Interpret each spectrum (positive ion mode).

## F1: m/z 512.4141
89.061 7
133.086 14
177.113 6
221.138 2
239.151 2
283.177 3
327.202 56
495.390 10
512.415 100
Ion C26H58NO8+, likely [M+NH4]+ of C26H54O8; structure open. Likely class: Organooxygen compounds. Estimated probability 0.97. Retention time: 102 s.
Structure candidates for C26H54O8 [M+NH4]+, most likely first: Dodecylheptaglycol, CCCCCCCCCCCCOCCOCCOCCOCCOCCOCCOCCO 18% | CCCCCCCCCCC(C)OCCOCCOCCOCCOCCOCCOCCO (in silico) 7% | CCCCCCCC(CCCC)OCCOCCOCCOCCOCCOCCOCCO 6% | other 69%
Assigned peaks: 512.415: precursor | 495.390: C26H55O8+ loss of NH3 | 327.202: C14H31O8+ | 283.177: C12H27O7+ | 177.113: C8H17O4+ | 133.086: C6H13O3+ | 89.061: C4H9O2+

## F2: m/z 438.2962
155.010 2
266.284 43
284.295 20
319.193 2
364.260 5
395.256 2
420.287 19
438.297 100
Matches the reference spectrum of LPE O-16:1: C21H44NO6P, ion [M+H]+. Compound class: ether lysophosphatidylethanolamine. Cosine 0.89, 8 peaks. Retention time: 122 s.
Assigned peaks: 438.297: precursor | 420.287: C21H43NO5P+ loss of H2O | 364.260: C18H39NO4P+ loss of C3H6O2 | 284.295: C18H38NO+ | 266.284: C18H36N+ | 155.010: C3H8O5P+

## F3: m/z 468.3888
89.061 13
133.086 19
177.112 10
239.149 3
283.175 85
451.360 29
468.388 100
Ion C24H54NO7+, likely [M+NH4]+ of C24H50O7; structure open. Likely class: Organooxygen compounds. Estimated probability 0.98. Retention time: 107 s.
Structure candidates for C24H50O7 [M+NH4]+, most likely first: Hexaethylene glycol monododecyl ether, CCCCCCCCCCCCOCCOCCOCCOCCOCCOCCO 45% | CCCCCCCCCCC(C)OCCOCCOCCOCCOCCOCCO (in silico) 4% | CCCCCCCC(CCCC)OCCOCCOCCOCCOCCOCCO 3% | other 48%
Assigned peaks: 468.388: precursor | 451.360: C24H51O7+ loss of NH3 | 283.175: C12H27O7+

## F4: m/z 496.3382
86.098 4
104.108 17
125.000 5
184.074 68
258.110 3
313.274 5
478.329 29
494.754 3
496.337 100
Fragments are those of a lysophosphatidylcholine. Mass fits LPC 16:0, C24H50NO7P, as [M+H]+. Retention time: 102 s.
Assigned peaks: 496.337: precursor | 478.329: C24H49NO6P+ loss of H2O | 313.274: C19H37O3+ | 184.074: C5H15NO4P+ | 125.000: C2H6O4P+ | 104.108: C5H14NO+

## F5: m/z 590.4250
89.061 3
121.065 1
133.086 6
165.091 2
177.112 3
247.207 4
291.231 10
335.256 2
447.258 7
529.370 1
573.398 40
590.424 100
Ion C31H60NO9+, likely [M+NH4]+ of C31H56O9; structure open. Likely class: Phenol ethers. Estimated probability 0.95. Retention time: 85 s.
Structure candidates for C31H56O9 [M+NH4]+, most likely first: CCCCCCCCCc1ccc(OCCOCCOCCOCCOCCOCCOCCOCCO)cc1 43% | CCCCCCC(C)(C)c1ccc(OCCOCCOCCOCCOCCOCCOCCOCCO)cc1 11% | CCCCC(CCCC)c1ccc(OCCOCCOCCOCCOCCOCCOCCOCCO)cc1 4% | CCC(C)CCC(CC)c1ccc(OCCOCCOCCOCCOCCOCCOCCOCCO)cc1 4% | other 38%
Assigned peaks: 590.424: precursor | 573.398: C31H57O9+ loss of NH3 | 447.258: C22H39O9+ | 291.231: C19H31O2+ | 247.207: C17H27O+ | 165.091: C10H13O2+

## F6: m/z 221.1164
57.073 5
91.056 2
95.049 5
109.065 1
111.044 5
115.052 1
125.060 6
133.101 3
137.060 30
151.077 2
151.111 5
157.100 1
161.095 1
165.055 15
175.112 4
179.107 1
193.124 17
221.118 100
Composition C13H17O3+; not identified further. Estimated probability 1.00. Retention time: 50 s.
Assigned peaks: 221.118: precursor | 193.124: C12H17O2+ loss of CO | 179.107: C11H15O2+ loss of C2H2O | 175.112: C12H15O+ loss of CH2O2 | 165.055: C9H9O3+ loss of C4H8 | 157.100: C12H13+ loss of CH2O2 + H2O | 151.111: C10H15O+ loss of C3H2O2 | 137.060: C8H9O2+ loss of C5H8O | 133.101: C10H13+ loss of C3H4O3 | 125.060: C7H9O2+ loss of C6H8O | 111.044: C6H7O2+ | 109.065: C7H9O+ | 95.049: C6H7O+

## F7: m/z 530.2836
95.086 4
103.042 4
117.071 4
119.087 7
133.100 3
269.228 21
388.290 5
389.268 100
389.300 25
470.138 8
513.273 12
Composition C26H45NO8P+; not identified further. Likely class: Glycerophospholipids. Estimated probability 0.97. Retention time: 95 s.
Assigned peaks: 389.268: C24H37O4+ | 269.228: C20H29+ | 119.087: C9H11+ | 117.071: C9H9+

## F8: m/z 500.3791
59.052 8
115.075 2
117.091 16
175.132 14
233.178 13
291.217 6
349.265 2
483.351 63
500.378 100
Composition C24H54NO9+; not identified further. Likely class: Organooxygen compounds. Estimated probability 0.98. Retention time: 36 s.
Assigned peaks: 500.378: precursor | 483.351: C24H51O9+ loss of NH3 | 233.178: C15H23NO+• | 175.132: C9H19O3+ | 117.091: C6H13O2+

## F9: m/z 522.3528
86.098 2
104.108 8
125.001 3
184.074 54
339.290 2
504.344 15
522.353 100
[M+H]+ of LPC 18:1, C26H52NO7P (rule-based lipid annotation). Double-bond position and branching are not determined. Retention time: 110 s.
Assigned peaks: 522.353: precursor | 504.344: C26H51NO6P+ loss of H2O | 339.290: C21H39O3+ | 184.074: C5H15NO4P+ | 125.001: C2H6O4P+

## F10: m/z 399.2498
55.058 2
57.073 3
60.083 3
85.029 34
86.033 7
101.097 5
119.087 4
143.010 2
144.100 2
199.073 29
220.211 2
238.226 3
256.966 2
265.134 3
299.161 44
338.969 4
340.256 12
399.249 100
Tri(butoxyethyl)phosphate, CCCCOCCOP(=O)(OCCOCCCC)OCCOCCCC; C18H39O7P, [M+H]+. No standard was run. Likely class: Organic phosphoric acids and derivatives. Estimated probability 0.95. Retention time: 71 s.
Structure candidates for C18H39O7P [M+H]+, most likely first: Tri(butoxyethyl)phosphate, CCCCOCCOP(=O)(OCCOCCCC)OCCOCCCC 95% | other 5%
Assigned peaks: 399.249: precursor | 299.161: C12H28O6P+ from *OP(=O)(OCCOCCCC)OCCOCCCC | 199.073: C6H16O5P+ | 143.010: C2H8O5P+ | 101.097: C6H13O+ from *CCOCCCC | 85.029: C4H5O2+

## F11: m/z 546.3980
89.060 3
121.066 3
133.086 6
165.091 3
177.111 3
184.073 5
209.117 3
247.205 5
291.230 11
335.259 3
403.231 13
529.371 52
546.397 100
Ion C29H56NO8+, likely [M+NH4]+ of C29H52O8; structure open. Likely class: Benzene and substituted derivatives. Estimated probability 0.99. Retention time: 87 s.
Structure candidates for C29H52O8 [M+NH4]+, most likely first: CCCCCCC(C)(C)c1ccc(OCCOCCOCCOCCOCCOCCOCCO)cc1 31% | CCCCCCCCCc1ccc(OCCOCCOCCOCCOCCOCCOCCO)cc1 15% | CCC(C)CCC(CC)c1ccc(OCCOCCOCCOCCOCCOCCOCCO)cc1 5% | CC(C)CCCCCCc1ccc(OCCOCCOCCOCCOCCOCCOCCO)cc1 4% | other 45%
Assigned peaks: 546.397: precursor | 529.371: C29H53O8+ loss of NH3 | 403.231: C20H35O8+ | 291.230: C19H31O2+ | 247.205: C17H27O+ | 209.117: C12H17O3+ | 165.091: C10H13O2+ | 121.066: C8H9O+

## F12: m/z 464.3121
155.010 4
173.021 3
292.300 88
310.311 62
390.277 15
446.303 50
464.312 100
Composition C23H47NO6P+; not identified further. Likely class: Glycerophospholipids. Estimated probability 1.00. Retention time: 135 s.
Assigned peaks: 464.312: precursor | 446.303: C23H45NO5P+ loss of H2O | 390.277: C20H41NO4P+ loss of C3H6O2 | 310.311: C20H40NO+ | 292.300: C20H38N+ | 155.010: C3H8O5P+

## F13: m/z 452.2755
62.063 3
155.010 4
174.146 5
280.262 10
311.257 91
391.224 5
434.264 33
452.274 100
lysophosphatidylethanolamine; LPE 16:1; C21H42NO7P; [M+H]+. Retention time: 79 s.
Assigned peaks: 452.274: precursor | 434.264: C21H41NO6P+ loss of H2O | 391.224: C19H36O6P+ loss of C2H7NO | 311.257: C19H35O3+ | 280.262: C18H34NO+ | 155.010: C3H8O5P+

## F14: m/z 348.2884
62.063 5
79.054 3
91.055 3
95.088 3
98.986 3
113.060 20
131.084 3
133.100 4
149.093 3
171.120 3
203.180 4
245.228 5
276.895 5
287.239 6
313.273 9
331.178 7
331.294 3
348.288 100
Composition C22H38NO2+; not identified further. Estimated probability 0.99. Retention time: 124 s.
Assigned peaks: 348.288: precursor | 287.239: C20H31O+ loss of C2H7NO | 245.228: C18H29+ | 203.180: C15H23+ | 133.100: C10H13+ | 131.084: C10H11+ | 113.060: C6H9O2+ | 91.055: C7H7+ | 79.054: C6H7+

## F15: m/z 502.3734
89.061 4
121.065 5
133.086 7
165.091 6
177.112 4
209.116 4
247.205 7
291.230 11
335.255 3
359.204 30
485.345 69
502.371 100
Ion C27H52NO7+, likely [M+NH4]+ of C27H48O7; structure open. Likely class: Benzene and substituted derivatives. Estimated probability 0.90. Retention time: 94 s.
Structure candidates for C27H48O7 [M+NH4]+, most likely first: CCCCCCC(C)(C)c1ccc(OCCOCCOCCOCCOCCOCCO)cc1 13% | CCCCCCCCCc1ccc(OCCOCCOCCOCCOCCOCCO)cc1 12% | other 75%
Assigned peaks: 502.371: precursor | 485.345: C27H49O7+ loss of NH3 | 359.204: C18H31O7+ | 247.205: C17H27O+ | 209.116: C12H17O3+ | 165.091: C10H13O2+ | 121.065: C8H9O+

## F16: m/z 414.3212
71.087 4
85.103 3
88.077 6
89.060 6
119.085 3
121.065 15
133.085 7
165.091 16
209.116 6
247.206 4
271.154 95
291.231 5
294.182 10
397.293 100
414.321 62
Ion C23H44NO5+, likely [M+NH4]+ of C23H40O5; structure open. Estimated probability 0.99. Retention time: 100 s.
Structure candidates for C23H40O5 [M+NH4]+, most likely first: CCCCCCC(C)(C)c1ccc(OCCOCCOCCOCCO)cc1 43% | nonoxynol 4, CCCCCCCCCc1ccc(OCCOCCOCCOCCO)cc1 14% | CCCCCC(C)(CC)c1ccc(OCCOCCOCCOCCO)cc1 3% | other 40%
Assigned peaks: 414.321: precursor | 397.293: C23H41O5+ loss of NH3 | 271.154: C14H23O5+ | 209.116: C12H17O3+ | 165.091: C10H13O2+ | 121.065: C8H9O+

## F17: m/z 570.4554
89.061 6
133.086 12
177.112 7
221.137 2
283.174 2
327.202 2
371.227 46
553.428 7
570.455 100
Ion C29H64NO9+, likely [M+NH4]+ of C29H60O9; structure open. Likely class: Organooxygen compounds. Estimated probability 0.96. Retention time: 123 s.
Structure candidates for C29H60O9 [M+NH4]+, most likely first: CCCCCCCCCCCC(C)OCCOCCOCCOCCOCCOCCOCCOCCO 23% | CCCCCCCCCCCCCOCCOCCOCCOCCOCCOCCOCCOCCO 6% | CCCCCCC(CCCCCC)OCCOCCOCCOCCOCCOCCOCCOCCO (in silico) 3% | other 68%
Assigned peaks: 570.455: precursor | 553.428: C29H61O9+ loss of NH3 | 371.227: C16H35O9+ | 327.202: C14H31O8+ | 221.137: C10H21O5+ | 177.112: C8H17O4+ | 133.086: C6H13O3+ | 89.061: C4H9O2+

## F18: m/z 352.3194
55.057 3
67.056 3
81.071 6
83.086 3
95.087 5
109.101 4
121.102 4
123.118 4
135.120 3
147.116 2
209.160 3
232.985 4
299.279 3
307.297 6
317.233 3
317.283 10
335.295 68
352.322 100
Composition C22H42NO2+; not identified further. Estimated probability 0.99. Retention time: 134 s.
Assigned peaks: 352.322: precursor | 335.295: C22H39O2+ loss of NH3 | 317.283: C22H37O+ loss of H2O + NH3 | 123.118: C9H15+ | 121.102: C9H13+ | 109.101: C8H13+ | 81.071: C6H9+

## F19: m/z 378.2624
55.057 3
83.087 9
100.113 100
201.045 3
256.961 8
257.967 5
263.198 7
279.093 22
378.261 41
Ion C22H36NO4+, likely [M+H]+ of C22H35NO4; structure open. Likely class: Benzene and substituted derivatives. Estimated probability 0.94. Retention time: 73 s.
Assigned peaks: 378.261: precursor | 100.113: C6H14N+

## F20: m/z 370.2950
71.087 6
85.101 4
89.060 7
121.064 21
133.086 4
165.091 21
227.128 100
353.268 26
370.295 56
Ion C21H40NO4+, likely [M+NH4]+ of C21H36O4; structure open. Estimated probability 0.99. Retention time: 99 s.
Structure candidates for C21H36O4 [M+NH4]+, most likely first: CCCCCCC(C)(C)c1ccc(OCCOCCOCCO)cc1 43% | 2-[2-[2-(4-nonylphenoxy)ethoxy]ethoxy]ethanol, CCCCCCCCCc1ccc(OCCOCCOCCO)cc1 3% | other 54%
Assigned peaks: 370.295: precursor | 353.268: C21H37O4+ loss of NH3 | 227.128: C12H19O4+ | 165.091: C10H13O2+ | 121.064: C8H9O+

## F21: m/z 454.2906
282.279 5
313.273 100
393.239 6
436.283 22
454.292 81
Fragments are those of a lysophosphatidylethanolamine. Mass fits LPE 16:0, C21H44NO7P, as [M+H]+. Retention time: 102 s.
Assigned peaks: 454.292: precursor | 436.283: C21H43NO6P+ loss of H2O | 393.239: C19H38O6P+ loss of C2H7NO | 313.273: C19H37O3+ | 282.279: C18H36NO+

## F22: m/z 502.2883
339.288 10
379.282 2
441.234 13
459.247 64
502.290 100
[M+Na]+ of LPE 18:1, C23H46NO7P; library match, given at the level the spectrum supports. Belongs to lysophosphatidylethanolamine. Retention time: 115 s.
Assigned peaks: 502.290: precursor | 459.247: C21H41NaO7P+ loss of C2H5N | 379.282: C21H40NaO4+

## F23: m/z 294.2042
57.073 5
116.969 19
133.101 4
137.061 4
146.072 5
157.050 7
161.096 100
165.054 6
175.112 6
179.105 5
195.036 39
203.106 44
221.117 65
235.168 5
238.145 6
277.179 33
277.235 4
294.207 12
Composition C17H28NO3+; not identified further. Estimated probability 1.00. Retention time: 64 s.
Assigned peaks: 294.207: precursor | 277.179: C17H25O3+ loss of NH3 | 238.145: C13H20NO3+ loss of C4H8 | 235.168: C15H23O2+ loss of C2H5NO | 221.117: C13H17O3+ loss of C4H11N | 175.112: C12H15O+ | 165.054: C9H9O3+ | 161.096: C11H13O+

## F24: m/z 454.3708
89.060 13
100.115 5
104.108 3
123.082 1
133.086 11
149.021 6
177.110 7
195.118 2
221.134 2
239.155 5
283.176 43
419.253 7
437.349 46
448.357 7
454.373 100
Ion C23H52NO7+, likely [M+NH4]+ of C23H48O7; structure open. Likely class: Organooxygen compounds. Estimated probability 0.96. Retention time: 86 s.
Structure candidates for C23H48O7 [M+NH4]+, most likely first: CCCCCCCCCCCOCCOCCOCCOCCOCCOCCO 39% | CCCCCCCCCC(C)OCCOCCOCCOCCOCCOCCO (in silico) 3% | other 58%
Assigned peaks: 454.373: precursor | 437.349: C23H49O7+ loss of NH3 | 283.176: C12H27O7+ | 133.086: C6H13O3+ | 89.060: C4H9O2+

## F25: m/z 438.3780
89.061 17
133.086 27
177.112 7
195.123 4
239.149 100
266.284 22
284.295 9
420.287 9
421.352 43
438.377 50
Ion C23H52NO6+, likely [M+NH4]+ of C23H48O6; structure open. Likely class: Organooxygen compounds. Estimated probability 0.98. Retention time: 132 s.
Structure candidates for C23H48O6 [M+NH4]+, most likely first: 2-[2-[2-[2-(2-tridecoxyethoxy)ethoxy]ethoxy]ethoxy]ethanol, CCCCCCCCCCCCCOCCOCCOCCOCCOCCO 20% | CCCCCCCCCCCC(C)OCCOCCOCCOCCOCCO (in silico) 8% | CC(C)CC(C)CCCC(C)CCOCCOCCOCCOCCOCCO 3% | other 69%
Assigned peaks: 438.377: precursor | 421.352: C23H49O6+ loss of NH3 | 239.149: C10H23O6+

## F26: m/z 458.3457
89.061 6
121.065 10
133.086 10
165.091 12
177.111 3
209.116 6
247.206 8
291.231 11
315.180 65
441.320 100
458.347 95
Ion C25H48NO6+, likely [M+NH4]+ of C25H44O6; structure open. Likely class: Benzene and substituted derivatives. Estimated probability 0.99. Retention time: 92 s.
Structure candidates for C25H44O6 [M+NH4]+, most likely first: CCCCCCC(C)(C)c1ccc(OCCOCCOCCOCCOCCO)cc1 50% | CCCCCCCCCc1ccc(OCCOCCOCCOCCOCCO)cc1 6% | CCC(C)CCC(CC)c1ccc(OCCOCCOCCOCCOCCO)cc1 4% | CCCCCC(C)(CC)c1ccc(OCCOCCOCCOCCOCCO)cc1 4% | other 36%
Assigned peaks: 458.347: precursor | 441.320: C25H45O6+ loss of NH3 | 315.180: C16H27O6+ | 247.206: C17H27O+ | 209.116: C12H17O3+ | 165.091: C10H13O2+ | 121.065: C8H9O+

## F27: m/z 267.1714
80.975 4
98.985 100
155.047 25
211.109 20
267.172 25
Tributyl phosphate, CCCCOP(=O)(OCCCC)OCCCC; C12H27O4P, [M+H]+. No standard was run. Likely class: Organic phosphoric acids and derivatives. Estimated probability 0.92. Retention time: 71 s.
Structure candidates for C12H27O4P [M+H]+, most likely first: Tributyl phosphate, CCCCOP(=O)(OCCCC)OCCCC 92% | other 8%
Assigned peaks: 267.172: precursor | 211.109: C8H20O4P+ from *OP(=O)(OCCCC)OCCCC | 155.047: C4H12O4P+ | 98.985: H4O4P+

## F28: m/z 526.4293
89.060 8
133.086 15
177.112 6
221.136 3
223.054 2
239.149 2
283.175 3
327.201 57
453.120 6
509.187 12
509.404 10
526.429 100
Ion C27H60NO8+, likely [M+NH4]+ of C27H56O8; structure open. Likely class: Organooxygen compounds. Estimated probability 0.92. Retention time: 127 s.
Assigned peaks: 526.429: precursor | 509.404: C27H57O8+ loss of NH3 | 327.201: C14H31O8+ | 283.175: C12H27O7+

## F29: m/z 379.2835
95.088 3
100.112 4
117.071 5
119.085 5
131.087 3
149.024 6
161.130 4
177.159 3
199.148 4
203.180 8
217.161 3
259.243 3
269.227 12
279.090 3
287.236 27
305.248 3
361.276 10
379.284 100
Composition C23H39O4+; not identified further. Estimated probability 1.00. Retention time: 137 s.
Assigned peaks: 379.284: precursor | 361.276: C23H37O3+ loss of H2O | 305.248: C20H33O2+ loss of C3H6O2 | 287.236: C20H31O+ loss of C3H8O3 | 269.227: C20H29+ | 259.243: C19H31+ | 203.180: C15H23+ | 199.148: C15H19+ | 149.024: C8H5O3+ | 119.085: C9H11+ | 117.071: C9H9+

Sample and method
Organism or sample type: Mus musculus
Time: 36 weeks of age
Strain: BL6 (C57BL/6J)
Material: sciatic nerve
Treatment: high-fat diet (54% kcal lard)
Genotype: db/+ heterozygote
Method: QTOF positive mode
Data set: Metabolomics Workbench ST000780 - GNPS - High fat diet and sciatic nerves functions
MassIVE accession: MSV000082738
